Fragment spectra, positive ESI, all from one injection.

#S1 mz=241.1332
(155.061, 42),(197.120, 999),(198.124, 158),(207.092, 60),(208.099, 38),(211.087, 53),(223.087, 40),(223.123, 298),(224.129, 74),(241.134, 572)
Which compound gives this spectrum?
Peaks explained: 223.123 C15H15N2+, 211.087 C13H11N2O+, 207.092 C14H11N2+, 155.061 C10H7N2+. Likely formula C15H16N2O ([M+H]+, ion C15H17N2O+). Estimated probability 0.91. RT 13.7 min.

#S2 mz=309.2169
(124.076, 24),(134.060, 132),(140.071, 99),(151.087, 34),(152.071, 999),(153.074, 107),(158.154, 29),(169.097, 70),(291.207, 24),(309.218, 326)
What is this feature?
Fragments: 152.071 C8H10NO2+, 140.071 C7H10NO2+, 134.060 C8H8NO+. Likely formula C17H28N2O3 ([M+H]+, ion C17H29N2O3+). Estimated probability 0.85. RT 13.8 min.
Ranked candidates for C17H28N2O3 [M+H]+: CCCCCCCCC(=O)NCc1c(CO)cnc(C)c1O (in silico): 0.11 | something else: 0.89

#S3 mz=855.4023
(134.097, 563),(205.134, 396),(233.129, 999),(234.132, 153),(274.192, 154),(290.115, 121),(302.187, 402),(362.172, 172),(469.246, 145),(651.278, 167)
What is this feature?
Fragments: 302.187 C17H24N3O2+, 233.129 C13H17N2O2+, 205.134 C12H17N2O+, 134.097 C9H12N+. Likely formula C44H54N8O10 ([M+H]+, ion C44H55N8O10+). Estimated probability 0.97. RT 13.8 min.
Ranked candidates for C44H54N8O10 [M+H]+: CCC1NC(=O)C(NC(=O)c2ncccc2O)C(C)OC(=O)C(c2ccccc2)NC(=O)C2CC(O)CN2C(=O)C(Cc2ccc(N(C)C)cc2)N(C)C(=O)C2CCCN2C1=O (in silico): 0.13 | something else: 0.87

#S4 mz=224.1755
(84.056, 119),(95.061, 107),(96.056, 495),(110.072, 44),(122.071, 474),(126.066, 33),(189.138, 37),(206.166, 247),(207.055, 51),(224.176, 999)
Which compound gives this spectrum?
Fragment formulas: 122.071 C6H8N3+, 96.056 C4H6N3+. Composition C12H22N3O+; not identified further. Estimated probability 1.00. RT 13.9 min.

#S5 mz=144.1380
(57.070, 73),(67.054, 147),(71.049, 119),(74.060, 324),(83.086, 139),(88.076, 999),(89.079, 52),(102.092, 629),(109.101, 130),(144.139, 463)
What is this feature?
Assigned ions: 102.092 C5H12NO+, 88.076 C4H10NO+, 74.060 C3H8NO+. Composition C8H18NO+; not identified further. Likely class: Fatty Acyls. Estimated probability 1.00. RT 14.1 min.

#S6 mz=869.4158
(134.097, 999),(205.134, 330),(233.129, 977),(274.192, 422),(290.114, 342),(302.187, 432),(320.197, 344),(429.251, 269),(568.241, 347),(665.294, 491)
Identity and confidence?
Fragment formulas: 665.294 C33H41N6O9+, 233.129 C13H17N2O2+, 134.097 C9H12N+. Likely formula C45H56N8O10 ([M+H]+, ion C45H57N8O10+). Likely class: Carboxylic acids and derivatives. Estimated probability 0.99. RT 14.1 min.
Ranked candidates for C45H56N8O10 [M+H]+: CCC1NC(=O)C(NC(=O)c2ncccc2O)C(C)OC(=O)C(c2ccccc2)NC(=O)C2CC(O)CCN2C(=O)C(Cc2ccc(N(C)C)cc2)N(C)C(=O)C2CCCN2C1=O (in silico): 0.18 | something else: 0.82

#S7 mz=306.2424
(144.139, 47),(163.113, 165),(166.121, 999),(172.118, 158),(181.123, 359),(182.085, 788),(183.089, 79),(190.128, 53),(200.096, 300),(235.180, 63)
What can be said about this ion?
No confident match or formula. RT 14.2 min.

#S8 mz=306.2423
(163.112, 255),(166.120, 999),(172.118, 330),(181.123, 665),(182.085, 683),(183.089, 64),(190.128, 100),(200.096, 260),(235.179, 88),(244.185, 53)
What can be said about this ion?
Unassigned. RT 14.2 min.

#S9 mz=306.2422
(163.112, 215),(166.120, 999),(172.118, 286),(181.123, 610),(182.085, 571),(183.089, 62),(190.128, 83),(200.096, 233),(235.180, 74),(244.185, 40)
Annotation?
No annotation. RT 14.2 min.

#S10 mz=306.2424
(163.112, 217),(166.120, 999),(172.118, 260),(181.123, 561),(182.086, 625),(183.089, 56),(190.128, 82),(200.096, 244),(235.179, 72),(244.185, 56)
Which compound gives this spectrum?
No confident match or formula. RT 14.2 min.

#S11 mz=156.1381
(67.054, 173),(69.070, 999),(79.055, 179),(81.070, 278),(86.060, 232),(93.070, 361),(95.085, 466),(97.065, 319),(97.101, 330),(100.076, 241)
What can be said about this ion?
Composition C9H18NO+; not identified further. Estimated probability 0.99. RT 14.4 min.

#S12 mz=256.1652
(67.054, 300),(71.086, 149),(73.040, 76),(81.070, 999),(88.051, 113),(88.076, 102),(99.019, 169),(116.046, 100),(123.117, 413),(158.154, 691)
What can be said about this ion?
Fragment formulas: 158.154 C9H20NO+, 123.117 C9H15+, 81.070 C6H9+, 67.054 C5H7+. Likely formula C12H21N3O3 ([M+H]+, ion C12H22N3O3+). Estimated probability 0.95. RT 14.5 min.
Ranked candidates for C12H21N3O3 [M+H]+: CCCCCCCCC(=O)NC1NC(=O)NC1=O (in silico): 0.11 | something else: 0.89

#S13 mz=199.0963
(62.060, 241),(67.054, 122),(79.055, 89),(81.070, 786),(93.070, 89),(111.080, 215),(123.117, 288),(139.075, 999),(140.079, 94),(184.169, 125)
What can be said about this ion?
Fragment formulas: 139.075 C8H11O2+, 111.080 C7H11O+, 93.070 C7H9+, 81.070 C6H9+, 79.055 C6H7+, 67.054 C5H7+. Composition C10H15O4+; not identified further. Estimated probability 0.99. RT 14.6 min.
Ranked candidates for C10H14O4 [M+H]+: COC(=O)C1(C)CCC2CC1C(=O)O2: 0.05 | CC(=O)OC1CCCC2COC(=O)C21: 0.05 | 3,10-dioxatricyclo[4.3.1.02,4]decan-7-yl acetate, CC(=O)OC1CCC2OC1CC1OC21: 0.04 | something else: 0.86

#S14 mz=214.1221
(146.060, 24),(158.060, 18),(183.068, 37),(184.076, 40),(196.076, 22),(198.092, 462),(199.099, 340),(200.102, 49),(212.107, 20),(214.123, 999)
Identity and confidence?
Composition C14H16NO+; not identified further. Estimated probability 1.00. RT 14.6 min.

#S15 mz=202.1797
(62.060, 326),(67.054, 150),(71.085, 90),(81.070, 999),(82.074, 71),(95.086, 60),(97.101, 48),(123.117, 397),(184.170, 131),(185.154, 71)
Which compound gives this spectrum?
Assigned ions: 123.117 C9H15+, 97.101 C7H13+, 95.086 C7H11+, 81.070 C6H9+, 62.060 C2H8NO+. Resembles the [M+H]+ spectrum of Ala-C9:0 (CCCCCCCCC(=O)NC(C)C(=O)O, m/z 230.1751); the precursor differs by -CO. That gives C11H23NO2 ([M+H]+). The scaffold is a hypothesis. RT 14.7 min.

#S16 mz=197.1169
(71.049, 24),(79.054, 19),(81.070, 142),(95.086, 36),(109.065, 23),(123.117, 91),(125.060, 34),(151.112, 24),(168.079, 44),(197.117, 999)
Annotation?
Peaks explained: 123.117 C9H15+, 95.086 C7H11+, 81.070 C6H9+. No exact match. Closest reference: Germicidin A/B, CCc1c(O)cc(C(C)C)oc1=O ([M+H]+ 183.1016), shifted by +14.0157 (+CH2). Formula C11H16O3, [M+H]+. Suggests one more CH2 (methylated form or homolog). The formula is firmer than the structure. RT 14.8 min.

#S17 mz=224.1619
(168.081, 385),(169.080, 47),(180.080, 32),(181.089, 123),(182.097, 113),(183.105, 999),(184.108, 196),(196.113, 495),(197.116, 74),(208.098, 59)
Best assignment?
No confident match or formula. RT 14.9 min.

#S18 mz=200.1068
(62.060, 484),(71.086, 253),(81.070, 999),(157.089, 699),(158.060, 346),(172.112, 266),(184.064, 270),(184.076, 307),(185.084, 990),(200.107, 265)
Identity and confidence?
Fragment formulas: 158.060 C10H8NO+, 81.070 C6H9+, 62.060 C2H8NO+. Formula only (level 4): ion C13H14NO+; adduct uncertain. RT 15.1 min.

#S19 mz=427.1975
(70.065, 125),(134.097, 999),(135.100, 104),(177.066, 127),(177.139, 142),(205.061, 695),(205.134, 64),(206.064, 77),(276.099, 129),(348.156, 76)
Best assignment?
Fragment formulas: 205.061 C10H9N2O3+, 177.139 C11H17N2+, 134.097 C9H12N+. Likely formula C22H26N4O5 ([M+H]+, ion C22H27N4O5+). Estimated probability 0.94. RT 15.2 min.

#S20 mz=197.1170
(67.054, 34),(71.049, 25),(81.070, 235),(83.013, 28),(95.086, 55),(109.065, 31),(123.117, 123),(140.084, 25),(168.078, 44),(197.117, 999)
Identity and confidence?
Assigned ions: 123.117 C9H15+, 95.086 C7H11+, 81.070 C6H9+. Composition C11H17O3+; not identified further. Likely class: Pyrans. Estimated probability 1.00. RT 15.3 min.

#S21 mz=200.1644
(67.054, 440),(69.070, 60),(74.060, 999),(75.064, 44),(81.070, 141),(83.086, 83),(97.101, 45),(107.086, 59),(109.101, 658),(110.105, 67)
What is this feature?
Fragments: 109.101 C8H13+, 81.070 C6H9+, 74.060 C3H8NO+, 67.054 C5H7+. Composition C11H22NO2+; not identified further. Estimated probability 0.96. RT 15.5 min.

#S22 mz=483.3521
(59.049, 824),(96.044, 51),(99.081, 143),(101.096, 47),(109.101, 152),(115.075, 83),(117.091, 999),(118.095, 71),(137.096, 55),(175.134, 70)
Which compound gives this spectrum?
Main product ions: 117.091 C6H13O2+, 99.081 C6H11O+, 59.049 C3H7O+. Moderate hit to PPG (8), CC(O)COC(C)COC(C)COC(C)COC(C)COC(C)COC(C)COC(C)CO; C24H50O9 as [M+H]+. The formula is firmer than the structure. (Organic oxygen compounds > Organooxygen compounds). RT 15.5 min.

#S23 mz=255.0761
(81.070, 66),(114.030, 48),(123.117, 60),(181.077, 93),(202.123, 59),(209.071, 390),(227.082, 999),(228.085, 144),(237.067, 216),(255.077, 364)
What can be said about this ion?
Assigned ions: 227.082 C13H11N2O2+, 209.071 C13H9N2O+. Likely formula C14H10N2O3 ([M+H]+, ion C14H11N2O3+). Estimated probability 0.95. RT 15.7 min.
Ranked candidates for C14H10N2O3 [M+H]+: 9H-Pyrido(3,4-b)indole-3-carboxylic acid, 1-acetyl-, CC(=O)c1nc(C(=O)O)cc2c1[nH]c1ccccc12: 0.18 | something else: 0.82

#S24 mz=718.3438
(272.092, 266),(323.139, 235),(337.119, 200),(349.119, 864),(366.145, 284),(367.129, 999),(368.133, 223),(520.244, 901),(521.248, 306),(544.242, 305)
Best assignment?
Unassigned. RT 15.8 min.

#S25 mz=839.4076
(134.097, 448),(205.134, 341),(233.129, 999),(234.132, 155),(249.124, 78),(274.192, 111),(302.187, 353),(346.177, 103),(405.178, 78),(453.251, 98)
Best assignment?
Unassigned. RT 15.8 min.

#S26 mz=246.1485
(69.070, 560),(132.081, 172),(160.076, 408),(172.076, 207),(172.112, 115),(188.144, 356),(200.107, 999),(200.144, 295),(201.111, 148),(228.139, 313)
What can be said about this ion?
Assigned ions: 200.107 C13H14NO+, 188.144 C13H18N+, 160.076 C10H10NO+, 69.070 C5H9+. Composition C15H20NO2+; not identified further. Estimated probability 1.00. RT 15.9 min.

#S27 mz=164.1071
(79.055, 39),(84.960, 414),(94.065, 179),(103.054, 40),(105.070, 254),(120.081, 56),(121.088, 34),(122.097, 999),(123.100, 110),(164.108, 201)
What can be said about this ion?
Fragments: 122.097 C8H12N+, 105.070 C8H9+, 94.065 C6H8N+. Likely formula C10H13NO ([M+H]+, ion C10H14NO+). Estimated probability 0.98. RT 16.1 min.
Ranked candidates for C10H13NO [M+H]+: N-(4-ethylphenyl)acetamide, CCc1ccc(NC(C)=O)cc1: 0.14 | C=C1C=CC=C(C)C1NC(C)=O (in silico): 0.03 | something else: 0.83

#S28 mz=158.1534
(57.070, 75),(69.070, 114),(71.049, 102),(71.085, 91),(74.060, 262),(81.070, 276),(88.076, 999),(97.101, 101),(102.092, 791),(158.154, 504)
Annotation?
Assigned ions: 102.092 C5H12NO+, 88.076 C4H10NO+, 81.070 C6H9+, 74.060 C3H8NO+, 71.049 C4H7O+, 69.070 C5H9+. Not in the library, but it fragments like Perlargonic acid (CCCCCCCCC(=O)O) offset by -0.9840 = +HN -O. Ion C9H20NO+, neutral C9H19NO. Suggests O replaced by NH (such as acid to amide). The formula is firmer than the structure. RT 16.2 min.

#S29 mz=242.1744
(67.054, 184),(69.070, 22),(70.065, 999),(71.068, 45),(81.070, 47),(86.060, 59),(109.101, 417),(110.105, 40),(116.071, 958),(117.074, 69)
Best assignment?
Assigned ions: 116.071 C5H10NO2+, 109.101 C8H13+, 70.065 C4H8N+, 67.054 C5H7+. Likely formula C13H23NO3 ([M+H]+, ion C13H24NO3+). Likely class: Carboxylic acids and derivatives. Estimated probability 0.99. RT 16.3 min.
Ranked candidates for C13H23NO3 [M+H]+: CC(C)CCCCC(=O)N1CCCC1C(=O)O (in silico): 0.12 | CCC(C)CCCC(=O)N1CCCC1C(=O)O (in silico): 0.03 | something else: 0.85

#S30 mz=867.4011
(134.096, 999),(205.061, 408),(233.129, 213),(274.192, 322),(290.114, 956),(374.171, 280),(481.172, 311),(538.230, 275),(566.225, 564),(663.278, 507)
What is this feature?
Fragments: 566.225 C28H32N5O8+, 290.114 C14H16N3O4+, 134.096 C9H12N+. Tentative: Pristinamycin IA (C45H54N8O10, [M+H]+), CCC1NC(=O)C(NC(=O)c2ncccc2O)C(C)OC(=O)C(c2ccccc2)NC(=O)C2CC(=O)CCN2C(=O)C(Cc2ccc(N(C)C)cc2)N(C)C(=O)C2CCCN2C1=O, or a close isomer. Compound class: Organic acids and derivatives / Peptidomimetics. RT 16.5 min.

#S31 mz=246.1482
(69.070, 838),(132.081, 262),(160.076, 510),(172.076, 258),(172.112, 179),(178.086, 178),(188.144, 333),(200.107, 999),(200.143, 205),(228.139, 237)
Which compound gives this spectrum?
Fragments: 200.107 C13H14NO+, 188.144 C13H18N+, 172.076 C11H10NO+, 160.076 C10H10NO+, 132.081 C9H10N+, 69.070 C5H9+. Composition C15H20NO2+; not identified further. Estimated probability 1.00. RT 16.6 min.

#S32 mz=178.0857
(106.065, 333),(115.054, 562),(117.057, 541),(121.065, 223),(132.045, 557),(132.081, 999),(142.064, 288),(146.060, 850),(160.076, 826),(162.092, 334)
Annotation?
Fragment formulas: 160.076 C10H10NO+, 146.060 C9H8NO+, 132.081 C9H10N+, 132.045 C8H6NO+, 115.054 C9H7+, 106.065 C7H8N+. Composition C10H12NO2+; not identified further. Estimated probability 1.00. RT 16.6 min.

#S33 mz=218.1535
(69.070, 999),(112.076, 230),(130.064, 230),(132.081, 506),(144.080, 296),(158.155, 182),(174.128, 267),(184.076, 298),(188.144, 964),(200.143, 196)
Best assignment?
Main product ions: 188.144 C13H18N+, 174.128 C12H16N+, 144.080 C10H10N+, 132.081 C9H10N+, 112.076 C6H10NO+, 69.070 C5H9+. Likely formula C14H19NO ([M+H]+, ion C14H20NO+). Estimated probability 0.86. RT 16.7 min.
Ranked candidates for C14H19NO [M+H]+: CC(C)=CCc1ccc2c(c1)C(O)CCN2 (in silico): 0.09 | 3-(2-piperidin-1-ylphenyl)prop-2-en-1-ol, OCC=Cc1ccccc1N1CCCCC1: 0.05 | something else: 0.86

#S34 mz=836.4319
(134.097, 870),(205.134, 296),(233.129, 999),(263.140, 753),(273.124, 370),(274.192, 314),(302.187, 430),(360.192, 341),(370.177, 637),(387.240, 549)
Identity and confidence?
Main product ions: 233.129 C13H17N2O2+, 134.097 C9H12N+. Likely formula C46H57N7O8 ([M+H]+, ion C46H58N7O8+). Likely class: Peptidomimetics. Estimated probability 0.97. RT 16.8 min.

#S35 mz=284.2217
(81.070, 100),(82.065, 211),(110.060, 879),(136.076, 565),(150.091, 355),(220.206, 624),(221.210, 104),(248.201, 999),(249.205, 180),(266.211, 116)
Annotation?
Fragment formulas: 248.201 C16H26NO+, 220.206 C15H26N+, 110.060 C6H8NO+. Likely formula C16H29NO3 ([M+H]+, ion C16H30NO3+). Estimated probability 0.96. RT 16.9 min.

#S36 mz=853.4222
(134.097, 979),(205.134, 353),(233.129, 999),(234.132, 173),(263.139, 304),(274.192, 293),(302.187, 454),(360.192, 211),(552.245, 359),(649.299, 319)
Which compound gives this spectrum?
Fragment formulas: 649.299 C33H41N6O8+, 552.245 C28H34N5O7+, 302.187 C17H24N3O2+, 233.129 C13H17N2O2+, 205.134 C12H17N2O+, 134.097 C9H12N+. Likely formula C45H56N8O9 ([M+H]+, ion C45H57N8O9+). Likely class: Peptidomimetics. Estimated probability 1.00. RT 17.1 min.
Ranked candidates for C45H56N8O9 [M+H]+: CCC1NC(=O)C(NC(=O)c2ncccc2O)C(C)OC(=O)C(c2ccccc2)NC(=O)C2CCCCN2C(=O)C(Cc2ccc(N(C)C)cc2)N(C)C(=O)C2CCCN2C1=O: 0.30 | CCC1NC(=O)C(NCc2ncccc2O)C(C)OC(=O)C(c2ccccc2)NC(=O)C2CC(=O)CCN2C(=O)C(Cc2ccc(N(C)C)cc2)N(C)C(=O)C2CCCN2C1=O: 0.03 | something else: 0.67

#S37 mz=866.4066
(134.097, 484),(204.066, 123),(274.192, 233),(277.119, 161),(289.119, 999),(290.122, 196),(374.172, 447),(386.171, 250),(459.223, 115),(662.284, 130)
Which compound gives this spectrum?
Main product ions: 386.171 C20H24N3O5+, 289.119 C15H17N2O4+, 134.097 C9H12N+. Likely formula C46H55N7O10 ([M+H]+, ion C46H56N7O10+). Estimated probability 0.98. RT 17.1 min.
Ranked candidates for C46H55N7O10 [M+H]+: CCC1NC(=O)C(NC(=O)c2ccccc2O)C(C)OC(=O)C(c2ccccc2)NC(=O)C2CC(=O)CCN2C(=O)C(Cc2ccc(N(C)C)cc2)N(C)C(=O)C2CCCN2C1=O (in silico): 0.19 | CCC1NC(=O)C(NC(=O)c2ncccc2O)C(C)OC(=O)C(c2ccccc2)CC(=O)C2CC(=O)CCN2C(=O)C(Cc2ccc(N(C)C)cc2)N(C)C(=O)C2CCCN2C1=O: 0.05 | CCC1NC(=O)C(NC(=O)c2ccc(O)cc2)C(C)OC(=O)C(c2ccccc2)NC(=O)C2CC(=O)CCN2C(=O)C(Cc2ccc(N(C)C)cc2)N(C)C(=O)C2CCCN2C1=O (in silico): 0.04 | something else: 0.72

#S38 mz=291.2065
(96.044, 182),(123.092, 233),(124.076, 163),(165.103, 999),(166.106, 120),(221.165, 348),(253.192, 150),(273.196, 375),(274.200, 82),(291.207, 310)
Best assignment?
Fragments: 273.196 C17H25N2O+, 221.165 C13H21N2O+, 165.103 C9H13N2O+, 124.076 C7H10NO+, 123.092 C7H11N2+, 96.044 C5H6NO+. Likely formula C17H26N2O2 ([M+H]+, ion C17H27N2O2+). Likely class: Benzene and substituted derivatives. Estimated probability 0.95. RT 17.2 min.
Ranked candidates for C17H26N2O2 [M+H]+: N-(3-acetamido-2-methylphenyl)octanamide, CCCCCCCC(=O)Nc1cccc(NC(C)=O)c1C: 0.15 | N-(3-acetamido-4-methylphenyl)octanamide, CCCCCCCC(=O)Nc1ccc(C)c(NC(C)=O)c1: 0.07 | something else: 0.78

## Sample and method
Source: Streptomyces
Instrument: maXis
Preparation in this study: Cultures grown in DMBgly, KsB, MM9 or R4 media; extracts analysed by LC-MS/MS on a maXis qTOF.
Strain: SW4
Medium: R4
Data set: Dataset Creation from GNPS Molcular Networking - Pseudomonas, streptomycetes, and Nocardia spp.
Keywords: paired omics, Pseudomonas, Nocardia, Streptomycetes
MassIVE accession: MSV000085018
